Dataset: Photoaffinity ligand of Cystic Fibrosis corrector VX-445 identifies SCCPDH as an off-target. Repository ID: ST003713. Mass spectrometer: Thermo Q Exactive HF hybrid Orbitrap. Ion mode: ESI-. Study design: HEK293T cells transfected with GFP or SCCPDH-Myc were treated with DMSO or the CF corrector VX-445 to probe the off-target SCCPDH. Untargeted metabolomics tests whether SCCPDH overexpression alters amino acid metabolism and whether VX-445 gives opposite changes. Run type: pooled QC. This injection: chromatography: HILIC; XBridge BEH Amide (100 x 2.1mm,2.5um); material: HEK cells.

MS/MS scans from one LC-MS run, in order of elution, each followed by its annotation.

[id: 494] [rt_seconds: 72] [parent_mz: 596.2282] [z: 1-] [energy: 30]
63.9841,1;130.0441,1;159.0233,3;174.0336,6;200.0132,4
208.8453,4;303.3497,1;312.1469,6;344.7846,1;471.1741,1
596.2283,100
Elexacaftor, Cc1nn(C)cc1S(=O)(=O)NC(=O)c1ccc(-n2ccc(OCC(C)(C)C(F)(F)F)n2)nc1N1CC(C)CC1(C)C; C26H34F3N7O4S, [M-H]-. No standard was run. Class: Pyridines and derivatives. Confidence 0.90.
Structure candidates for C26H34F3N7O4S [M-H]-, most likely first: Elexacaftor, Cc1nn(C)cc1S(=O)(=O)NC(=O)c1ccc(-n2ccc(OCC(C)(C)C(F)(F)F)n2)nc1N1CC(C)CC1(C)C 0.90; something else 0.10

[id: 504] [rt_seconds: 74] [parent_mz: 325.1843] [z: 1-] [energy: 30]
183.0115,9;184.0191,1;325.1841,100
C18H29O3S-; most likely C18H30O3S as [M-H]-. No structure assigned. Class: Benzene and substituted derivatives. Confidence 1.00.
Assigned peaks: 183.0115 = C8H7O3S-; 325.1841 = C18H29O3S- precursor
Structure candidates for C18H30O3S [M-H]-, most likely first: 4-dodecan-3-ylbenzenesulfonic acid, CCCCCCCCCC(CC)c1ccc(S(=O)(=O)O)cc1 0.17; 4-dodecan-6-ylbenzenesulfonic acid, CCCCCCC(CCCCC)c1ccc(S(=O)(=O)O)cc1 0.12; 4-dodecan-2-ylbenzenesulfonic acid, CCCCCCCCCCC(C)c1ccc(S(=O)(=O)O)cc1 0.06; Dodecylbenzenesulfonic acid, CCCCCCCCCCCCc1ccc(S(=O)(=O)O)cc1 0.05; something else 0.60

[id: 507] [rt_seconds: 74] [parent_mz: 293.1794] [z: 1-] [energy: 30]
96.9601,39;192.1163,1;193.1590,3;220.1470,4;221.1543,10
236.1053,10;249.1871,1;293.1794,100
C14H29O4S-; most likely C14H30O4S as [M-H]-. No structure assigned. Confidence 0.78.
Assigned peaks: 96.9601 = HO4S-; 193.1590 = C13H21O-; 221.1543 = C14H21O2- (H8O2S lost); 293.1794 = C14H29O4S- precursor
Structure candidates for C14H30O4S [M-H]-, most likely first: Myristyl sulfate, CCCCCCCCCCCCCCOS(=O)(=O)O 0.14; sodium-tetradecyl-sulfate, CCCCC(CC)CCC(CC(C)C)OS(=O)(=O)O 0.13; something else 0.73

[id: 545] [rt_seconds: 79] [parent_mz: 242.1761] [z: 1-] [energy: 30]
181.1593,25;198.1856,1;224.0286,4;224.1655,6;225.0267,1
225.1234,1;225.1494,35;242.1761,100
C13H24NO3-; most likely C13H25NO3 as [M-H]-. No structure assigned. Class: Fatty Acyls. Confidence 1.00.
Assigned peaks: 181.1593 = C12H21O- (CH3NO2 lost); 198.1856 = C12H24NO- (CO2 lost); 224.1655 = C13H22NO2- (H2O lost); 225.1494 = C13H21O3- (NH3 lost); 242.1761 = C13H24NO3- precursor
Structure candidates for C13H25NO3 [M-H]-, most likely first: 13-amino-13-oxotridecanoic acid, NC(=O)CCCCCCCCCCCC(=O)O (in silico) 0.17; something else 0.83

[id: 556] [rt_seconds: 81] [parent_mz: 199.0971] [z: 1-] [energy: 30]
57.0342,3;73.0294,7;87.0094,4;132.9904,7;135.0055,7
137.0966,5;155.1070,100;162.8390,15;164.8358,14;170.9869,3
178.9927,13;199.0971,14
Composition C10H15O4-; not identified further. Confidence 1.00.
Assigned peaks: 73.0294 = C3H5O2-; 137.0966 = C9H13O- (CH2O3 lost); 155.1070 = C9H15O2- (CO2 lost); 199.0971 = C10H15O4- precursor
